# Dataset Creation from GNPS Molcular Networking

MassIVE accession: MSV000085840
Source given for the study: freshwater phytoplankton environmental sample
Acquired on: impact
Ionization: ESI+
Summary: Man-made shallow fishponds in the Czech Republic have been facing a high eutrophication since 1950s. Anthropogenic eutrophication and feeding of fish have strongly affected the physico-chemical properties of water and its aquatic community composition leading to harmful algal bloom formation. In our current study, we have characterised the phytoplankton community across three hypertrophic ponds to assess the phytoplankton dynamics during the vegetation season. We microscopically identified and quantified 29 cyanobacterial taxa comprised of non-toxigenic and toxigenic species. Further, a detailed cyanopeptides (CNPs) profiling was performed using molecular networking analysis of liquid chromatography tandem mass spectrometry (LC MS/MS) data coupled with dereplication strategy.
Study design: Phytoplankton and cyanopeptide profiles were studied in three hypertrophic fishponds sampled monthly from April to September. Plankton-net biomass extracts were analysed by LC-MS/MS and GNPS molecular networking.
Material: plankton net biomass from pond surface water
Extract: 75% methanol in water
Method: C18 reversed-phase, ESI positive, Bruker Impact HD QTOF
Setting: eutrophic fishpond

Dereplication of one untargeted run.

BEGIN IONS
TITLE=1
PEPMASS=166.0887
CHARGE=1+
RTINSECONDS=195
103.0542 277 C8H7+ (loss of CH5NO2)
120.0807 999 C8H10N+ phenylalanine immonium
121.0841 106
END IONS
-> C9H11NO2, seen as [M+H]+; assigned to Phenylalanine, NC(Cc1ccccc1)C(=O)O. Likely class: Carboxylic acids and derivatives.
Chance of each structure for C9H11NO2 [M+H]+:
Phenylalanine, NC(Cc1ccccc1)C(=O)O: 0.95
none of these: 0.05

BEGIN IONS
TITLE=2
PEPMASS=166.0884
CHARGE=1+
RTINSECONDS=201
103.0542 261 C8H7+ (loss of CH5NO2)
120.0808 999 C8H10N+ phenylalanine immonium
121.0840 101
END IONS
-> C9H11NO2, seen as [M+H]+; assigned to Phenylalanine, NC(Cc1ccccc1)C(=O)O.
Chance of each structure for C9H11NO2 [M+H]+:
Phenylalanine, NC(Cc1ccccc1)C(=O)O: 0.95
none of these: 0.05

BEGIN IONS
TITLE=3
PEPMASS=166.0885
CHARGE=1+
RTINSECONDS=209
103.0541 258 C8H7+ (loss of CH5NO2)
120.0807 999 C8H10N+ phenylalanine immonium
121.0839 101
END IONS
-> C9H11NO2, seen as [M+H]+; assigned to Phenylalanine, NC(Cc1ccccc1)C(=O)O. Likely class: Carboxylic acids and derivatives.
Chance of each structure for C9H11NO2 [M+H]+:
Phenylalanine, NC(Cc1ccccc1)C(=O)O: 0.94
none of these: 0.06

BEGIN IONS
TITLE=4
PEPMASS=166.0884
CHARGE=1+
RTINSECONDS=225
103.0541 271 C8H7+ (loss of CH5NO2)
120.0808 999 C8H10N+ phenylalanine immonium
121.0839 108
END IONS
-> C9H11NO2, seen as [M+H]+; assigned to Phenylalanine, NC(Cc1ccccc1)C(=O)O. Likely class: Carboxylic acids and derivatives.
Chance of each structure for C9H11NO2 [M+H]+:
Phenylalanine, NC(Cc1ccccc1)C(=O)O: 0.95
none of these: 0.05

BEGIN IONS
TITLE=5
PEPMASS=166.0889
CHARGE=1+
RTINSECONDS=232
103.0541 257 C8H7+ (loss of CH5NO2)
120.0807 999 C8H10N+ phenylalanine immonium
121.0838 106
END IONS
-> C9H11NO2, seen as [M+H]+; assigned to Phenylalanine, NC(Cc1ccccc1)C(=O)O. Likely class: Carboxylic acids and derivatives.
Chance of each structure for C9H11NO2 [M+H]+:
Phenylalanine, NC(Cc1ccccc1)C(=O)O: 0.94
none of these: 0.06

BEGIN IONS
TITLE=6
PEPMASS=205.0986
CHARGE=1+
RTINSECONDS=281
118.0647 322 C8H8N+ from *c1c[nH]c2ccccc12
130.0646 42 C9H8N+ indolylmethyl (quinolinium)
132.0808 120 C9H10N+ from *Cc1c[nH]c2ccccc12
143.0725 66
144.0808 240 C10H10N+ (loss of CH3NO2)
146.0599 999 C9H8NO+ (loss of C2H5NO)
147.0633 113
159.0917 123 C10H11N2+ tryptophan immonium
170.0602 105 C11H8NO+ (loss of H2O + NH3)
188.0706 297 C11H10NO2+ (loss of NH3)
189.0742 51
END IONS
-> Tryptophan, C11H12N2O2, [M+H]+, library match (level 2). SMILES NC(Cc1c[nH]c2ccccc12)C(=O)O

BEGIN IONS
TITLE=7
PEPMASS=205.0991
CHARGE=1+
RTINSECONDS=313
118.0649 337 C8H8N+ from *c1c[nH]c2ccccc12
130.0653 41 C9H8N+ indolylmethyl (quinolinium)
132.0809 108 C9H10N+ from *Cc1c[nH]c2ccccc12
142.0649 48 C10H8N+ (loss of CH5NO2)
143.0725 59
144.0806 241 C10H10N+ (loss of CH3NO2)
146.0600 999 C9H8NO+ (loss of C2H5NO)
147.0634 111
159.0918 125 C10H11N2+ tryptophan immonium
170.0599 90 C11H8NO+ (loss of H2O + NH3)
188.0707 280 C11H10NO2+ (loss of NH3)
END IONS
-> Putatively Tryptophan (C11H12N2O2, [M+H]+): NC(Cc1c[nH]c2ccccc12)C(=O)O. (Organoheterocyclic compounds > Indoles and derivatives)

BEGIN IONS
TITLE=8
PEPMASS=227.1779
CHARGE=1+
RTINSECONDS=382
96.0807 328 C6H10N+ (loss of C6H13NO2)
113.1074 121 C6H13N2+ (loss of C6H10O2)
114.0911 650 C6H12NO+ (loss of C6H11NO)
115.0761 41 C6H11O2+ (loss of C6H12N2)
115.0928 37
209.1650 218 C12H21N2O+ (loss of H2O)
210.1685 34
227.1756 999 C12H23N2O2+ (precursor)
END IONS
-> Ion formula C12H23N2O2+; adduct and structure open.

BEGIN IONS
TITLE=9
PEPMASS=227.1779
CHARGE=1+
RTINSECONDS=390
96.0808 360 C6H10N+ (loss of C6H13NO2)
97.0646 43 C6H9O+ (loss of C6H14N2O)
113.1071 148 C6H13N2+ (loss of C6H10O2)
114.0912 667 C6H12NO+ (loss of C6H11NO)
115.0756 32 C6H11O2+ (loss of C6H12N2)
115.0937 43
209.1646 265 C12H21N2O+ (loss of H2O)
210.1674 35
227.1752 999 C12H23N2O2+ (precursor)
END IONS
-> Ion formula C12H23N2O2+; adduct and structure open.

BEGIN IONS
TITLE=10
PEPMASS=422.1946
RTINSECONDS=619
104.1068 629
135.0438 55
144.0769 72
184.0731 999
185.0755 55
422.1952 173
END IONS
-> No confident match or formula.

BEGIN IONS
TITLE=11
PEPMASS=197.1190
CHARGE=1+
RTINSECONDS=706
91.0545 229 C7H7+ (loss of C4H10O3)
93.0698 169 C7H9+ (loss of C4H8O3)
105.0697 327 C8H9+ (loss of C3H8O3)
107.0854 736 C8H11+ (loss of C3H6O3)
109.1005 88 C8H13+ (loss of C3H4O3)
119.0858 124 C9H11+ (loss of C2H6O3)
121.0649 82 C8H9O+ (loss of C3H8O2)
133.1010 999
134.1048 94
135.1169 360 C10H15+ (loss of CH2O3)
161.0964 385 C11H13O+ (loss of 2 H2O)
179.1070 790 C11H15O2+ (loss of H2O)
180.1107 111
197.1177 159 C11H17O3+ (precursor)
END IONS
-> [M+H]+, C11H16O3, CC1(C)CC(O)CC2(C)OC(=O)C=C12, Loliolide [level 2]. (Organoheterocyclic compounds > Benzofurans)

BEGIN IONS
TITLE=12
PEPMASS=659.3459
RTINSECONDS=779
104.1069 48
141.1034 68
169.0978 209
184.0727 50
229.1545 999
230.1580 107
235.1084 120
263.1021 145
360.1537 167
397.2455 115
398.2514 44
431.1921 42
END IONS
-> Not annotated.

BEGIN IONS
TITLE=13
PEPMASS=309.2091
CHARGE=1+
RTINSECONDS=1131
93.0694 72 C7H9+
95.0858 70 C7H11+
107.0855 80 C8H11+
109.0649 999 C7H9O+
110.0685 78
121.1012 105 C9H13+ (loss of C9H16O4)
123.0799 69 C8H11O+ (loss of C10H18O3)
125.0966 71 C8H13O+ (loss of C10H16O3)
135.0810 119 C9H11O+ (loss of C9H18O3)
149.0956 71 C10H13O+ (loss of C8H16O3)
159.1165 73 C12H15+ (loss of C6H14O4)
273.1855 95 C18H25O2+ (loss of 2 H2O)
291.1960 209 C18H27O3+ (loss of H2O)
309.2050 85 C18H29O4+ (precursor)
END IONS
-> Ion formula C18H29O4+; adduct and structure open.

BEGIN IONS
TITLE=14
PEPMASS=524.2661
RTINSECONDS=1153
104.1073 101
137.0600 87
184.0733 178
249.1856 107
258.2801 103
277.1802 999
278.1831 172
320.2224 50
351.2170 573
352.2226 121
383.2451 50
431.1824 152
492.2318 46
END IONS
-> Unassigned.

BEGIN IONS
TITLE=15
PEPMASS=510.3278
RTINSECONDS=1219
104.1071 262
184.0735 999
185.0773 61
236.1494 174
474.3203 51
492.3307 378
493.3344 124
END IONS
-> Unknown.

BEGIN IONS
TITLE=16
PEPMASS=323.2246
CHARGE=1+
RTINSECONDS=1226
93.0702 146 C7H9+
95.0856 169 C7H11+
107.0853 176 C8H11+
109.0649 999 C7H9O+
109.1010 185 C8H13+
119.0856 176 C9H11+
121.1012 287 C9H13+
133.1011 329
135.0807 168 C9H11O+ (loss of C10H20O3)
135.1166 174 C10H15+ (loss of C9H16O4)
137.0962 180
147.1171 175 C11H15+ (loss of C8H16O4)
159.1172 161 C12H15+ (loss of C7H16O4)
305.2115 149 C19H29O3+ (loss of H2O)
END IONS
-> Level 3: related to the [M+H]+ ion of Normethandrone, CC1(O)CCC2C3CCC4=CC(=O)CCC4C3CCC21C, with +H2O2 (+34.0055 Da). (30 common, 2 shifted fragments) Ion C19H31O4+, neutral C19H30O4. The link is tentative.

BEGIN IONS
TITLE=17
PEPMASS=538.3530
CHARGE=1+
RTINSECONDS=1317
104.1070 329 C5H14NO+
184.0733 999
185.0764 52
520.3397 145 C26H51NO7P+ (loss of H2O)
521.3439 46
END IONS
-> C26H53NO8P+; most likely C26H52NO8P as [M+H]+. No structure assigned. Likely class: Glycerophospholipids.

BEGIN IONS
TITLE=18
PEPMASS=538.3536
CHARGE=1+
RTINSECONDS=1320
104.1070 300 C5H14NO+
184.0736 999
185.0767 58
520.3405 118 C26H51NO7P+ (loss of H2O)
END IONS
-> C26H53NO8P+; most likely C26H52NO8P as [M+H]+. No structure assigned. Likely class: Glycerophospholipids.

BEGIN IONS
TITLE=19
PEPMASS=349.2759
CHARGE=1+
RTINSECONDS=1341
161.1324 43 C12H17+ (loss of C10H20O3)
165.1282 53 C11H17O+ (loss of C11H20O2)
191.1431 74 C13H19O+ (loss of C9H18O2)
303.2685 379 C21H35O+ (loss of CH2O2)
304.2725 85
331.2638 999 C22H35O2+ (loss of H2O)
332.2671 260
END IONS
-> C22H37O3+; most likely C22H36O3 as [M+H]+. No structure assigned.

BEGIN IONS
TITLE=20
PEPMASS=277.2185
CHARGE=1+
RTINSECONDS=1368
91.0541 416 C7H7+ (loss of C11H22O2)
93.0699 999 C7H9+ (loss of C11H20O2)
95.0857 288 C7H11+ (loss of C11H18O2)
105.0698 240 C8H9+ (loss of C10H20O2)
107.0854 770 C8H11+ (loss of C10H18O2)
109.1012 202 C8H13+ (loss of C10H16O2)
119.0858 230 C9H11+ (loss of C9H18O2)
121.1012 855 C9H13+ (loss of C9H16O2)
133.1012 249
135.1167 756 C10H15+ (loss of C8H14O2)
147.1165 165 C11H15+ (loss of C7H14O2)
149.0231 758
149.1326 279 C11H17+ (loss of C7H12O2)
277.2162 192 C18H29O2+ (precursor)
END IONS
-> Ion formula C18H29O2+; adduct and structure open. Likely class: Fatty Acyls.
